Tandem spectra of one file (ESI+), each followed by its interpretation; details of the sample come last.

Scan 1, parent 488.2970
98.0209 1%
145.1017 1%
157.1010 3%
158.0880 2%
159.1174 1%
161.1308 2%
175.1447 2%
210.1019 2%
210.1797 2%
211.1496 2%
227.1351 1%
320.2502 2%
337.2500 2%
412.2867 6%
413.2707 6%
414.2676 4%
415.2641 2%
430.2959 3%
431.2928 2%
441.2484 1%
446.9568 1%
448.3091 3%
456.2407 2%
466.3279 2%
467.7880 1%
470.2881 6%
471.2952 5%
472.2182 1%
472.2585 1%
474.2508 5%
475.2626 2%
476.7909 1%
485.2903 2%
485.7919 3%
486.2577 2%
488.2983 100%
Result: The ion is C26H43NNaO6+. Likely class: Steroids and steroid derivatives. Confidence 0.97. tR 5.6 min.
Fragment ions: 98.0209 C2H5NNaO2+; 145.1017 C11H13+; 157.1010 C12H13+; 159.1174 C12H15+; 211.1496 C16H19+; 337.2500 C22H34NaO+ (C4H9NO5 lost); 412.2867 C26H38NO3+ (H5NaO3 lost); 413.2707 C26H37O4+ (H6NNaO2 lost); 414.2676 C25H36NO4+ (CH7NaO2 lost); 448.3091 C26H42NO5+ (HNaO lost); 470.2881 C26H41NNaO5+ (H2O lost); 488.2983 precursor

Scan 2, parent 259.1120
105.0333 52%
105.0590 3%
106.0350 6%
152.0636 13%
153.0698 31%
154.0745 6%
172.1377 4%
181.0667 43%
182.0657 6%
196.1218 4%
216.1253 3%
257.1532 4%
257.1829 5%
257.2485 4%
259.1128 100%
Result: Likely formula C19H14O ([M+H]+, ion C19H15O+). Likely class: Benzene and substituted derivatives. Confidence 0.94. tR 7.9 min.
Fragment ions: 105.0333 C7H5O+ (C12H10 lost); 153.0698 C12H9+ (C7H6O lost); 259.1128 precursor
Structure candidates for C19H14O [M+H]+, most likely first: 42% O=C(c1ccccc1)c1ccc(-c2ccccc2)cc1; 3% O=C(c1ccccc1)c1ccc2c3c(cccc13)CC2; 55% something else

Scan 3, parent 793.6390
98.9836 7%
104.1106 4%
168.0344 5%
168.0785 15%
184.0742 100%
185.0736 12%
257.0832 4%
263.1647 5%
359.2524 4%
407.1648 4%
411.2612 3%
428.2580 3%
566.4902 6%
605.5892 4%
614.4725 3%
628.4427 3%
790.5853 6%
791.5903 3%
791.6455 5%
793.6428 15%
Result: The ion is C43H90N2O8P+. Likely class: Glycerophospholipids. Confidence 0.98. tR 9.0 min.
Fragment ions: 98.9836 H4O4P+; 168.0785 C5H15NO3P+; 184.0742 C5H15NO4P+; 263.1647 C16H23O3+; 566.4902 C31H69NO5P+; 605.5892 C40H77O3+ (C3H13N2O5P lost); 793.6428 precursor

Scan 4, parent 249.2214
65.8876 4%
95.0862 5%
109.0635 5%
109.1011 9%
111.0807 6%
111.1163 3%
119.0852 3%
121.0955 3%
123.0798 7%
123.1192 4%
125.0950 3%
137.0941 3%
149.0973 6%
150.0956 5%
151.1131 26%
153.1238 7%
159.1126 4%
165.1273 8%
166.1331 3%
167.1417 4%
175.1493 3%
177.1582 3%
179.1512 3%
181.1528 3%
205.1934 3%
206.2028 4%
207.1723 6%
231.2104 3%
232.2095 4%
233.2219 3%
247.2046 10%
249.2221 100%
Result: The ion is C17H29O+. Confidence 0.98. tR 9.0 min.
Fragment ions: 95.0862 C7H11+ (C10H18O lost); 109.1011 C8H13+ (C9H16O lost); 111.0807 C7H11O+ (C10H18 lost); 111.1163 C8H15+ (C9H14O lost); 119.0852 C9H11+ (C8H18O lost); 123.0798 C8H11O+ (C9H18 lost); 125.0950 C8H13O+ (C9H16 lost); 149.0973 C10H13O+ (C7H16 lost); 151.1131 C10H15O+ (C7H14 lost); 165.1273 C11H17O+ (C6H12 lost); 175.1493 C13H19+ (C4H10O lost); 231.2104 C17H27+ (H2O lost); 249.2221 precursor

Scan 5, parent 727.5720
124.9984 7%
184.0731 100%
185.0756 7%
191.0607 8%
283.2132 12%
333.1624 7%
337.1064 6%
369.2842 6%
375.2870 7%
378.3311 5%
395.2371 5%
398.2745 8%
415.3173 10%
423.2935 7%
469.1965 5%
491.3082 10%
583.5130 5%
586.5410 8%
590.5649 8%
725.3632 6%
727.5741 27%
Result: Level 3: SM 36:3;O2 | C41H79N2O6P | [M+H]+. Only the total of carbons and double bonds is known. tR 9.0 min.
Fragment ions: 124.9984 C4HN2O3+; 184.0731 C5H15NO4P+; 191.0607 C13H7N2+; 283.2132 C12H32N2O3P+; 590.5649 C35H77NO3P+ (C6H3NO3 lost); 727.5741 precursor

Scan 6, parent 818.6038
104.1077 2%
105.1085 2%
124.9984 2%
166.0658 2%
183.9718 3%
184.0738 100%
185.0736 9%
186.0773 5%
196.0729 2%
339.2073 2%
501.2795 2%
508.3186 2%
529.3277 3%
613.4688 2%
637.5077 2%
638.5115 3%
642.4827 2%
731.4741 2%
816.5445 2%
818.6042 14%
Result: Lipid: PC O-40:7 (C48H84NO7P, [M+H]+). tR 9.8 min.
Fragment ions: 184.0738 C5H15NO4P+; 818.6042 precursor

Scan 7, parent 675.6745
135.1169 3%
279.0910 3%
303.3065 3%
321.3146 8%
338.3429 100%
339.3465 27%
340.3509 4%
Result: The ion is C44H87N2O2+. Likely class: Fatty Acyls. Confidence 0.99. tR 10.7 min.
Fragment ions: 321.3146 C22H41O+; 338.3429 C22H44NO+

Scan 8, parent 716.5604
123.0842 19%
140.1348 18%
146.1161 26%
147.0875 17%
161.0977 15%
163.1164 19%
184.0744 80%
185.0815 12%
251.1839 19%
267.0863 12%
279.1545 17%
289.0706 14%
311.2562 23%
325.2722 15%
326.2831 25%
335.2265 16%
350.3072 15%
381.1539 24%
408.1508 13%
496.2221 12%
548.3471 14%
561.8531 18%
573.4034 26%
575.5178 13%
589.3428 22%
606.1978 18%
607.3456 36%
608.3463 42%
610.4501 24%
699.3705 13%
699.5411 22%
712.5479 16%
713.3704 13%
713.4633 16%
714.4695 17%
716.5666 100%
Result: Level 3: PC O-32:2 | C40H78NO7P | [M+H]+. tR 10.9 min.
Fragment ions: 161.0977 C11H13O+; 184.0744 C5H15NO4P+; 185.0815 C9H13O4+; 311.2562 C19H35O3+; 325.2722 C20H37O3+; 326.2831 C23H36N+; 350.3072 C22H40NO2+; 575.5178 C34H72O4P+ (C6H7NO3 lost); 716.5666 precursor

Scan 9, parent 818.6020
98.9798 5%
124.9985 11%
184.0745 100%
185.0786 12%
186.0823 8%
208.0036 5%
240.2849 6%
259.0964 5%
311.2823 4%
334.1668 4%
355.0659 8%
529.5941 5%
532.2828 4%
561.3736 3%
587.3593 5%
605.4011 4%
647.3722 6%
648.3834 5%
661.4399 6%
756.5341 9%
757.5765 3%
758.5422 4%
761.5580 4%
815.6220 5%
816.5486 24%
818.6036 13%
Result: ether phosphatidylcholine; PC O-40:7; C48H84NO7P; [M+H]+. tR 11.0 min.
Fragment ions: 184.0745 C5H15NO4P+; 756.5341 C45H75NO6P+ (C3H10O lost); 818.6036 precursor

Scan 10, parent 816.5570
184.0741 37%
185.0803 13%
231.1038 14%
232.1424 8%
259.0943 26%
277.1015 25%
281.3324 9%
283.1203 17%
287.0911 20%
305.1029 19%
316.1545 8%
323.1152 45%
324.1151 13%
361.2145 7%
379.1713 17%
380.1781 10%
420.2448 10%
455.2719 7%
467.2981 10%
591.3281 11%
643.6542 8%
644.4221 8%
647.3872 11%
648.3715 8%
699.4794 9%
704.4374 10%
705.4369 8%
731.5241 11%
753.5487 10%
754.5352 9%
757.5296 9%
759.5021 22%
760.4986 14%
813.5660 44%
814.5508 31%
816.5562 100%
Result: Precursor ion composition C47H79NO8P+; no structure assigned. tR 11.3 min.
Fragment ions: 184.0741 C5H15NO4P+; 231.1038 C14H15O3+; 259.0943 C8H20O7P+; 379.1713 C27H23O2+; 455.2719 C28H40O3P+; 648.3715 C35H55NO8P+ (C12H24 lost); 759.5021 C44H72O8P+ (C3H7N lost); 760.4986 C43H71NO8P+ (C4H8 lost)

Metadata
Sample origin: Tunicata
Mass spectrometer: Bruker Maxis qTOF
Preparation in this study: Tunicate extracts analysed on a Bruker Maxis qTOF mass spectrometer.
Method: Bruker Maxis qTOF
Setting: South Africa marine collection
Material: tunicate extract
Title: South African Tunicate Collection
Tags: Tunicates
Repository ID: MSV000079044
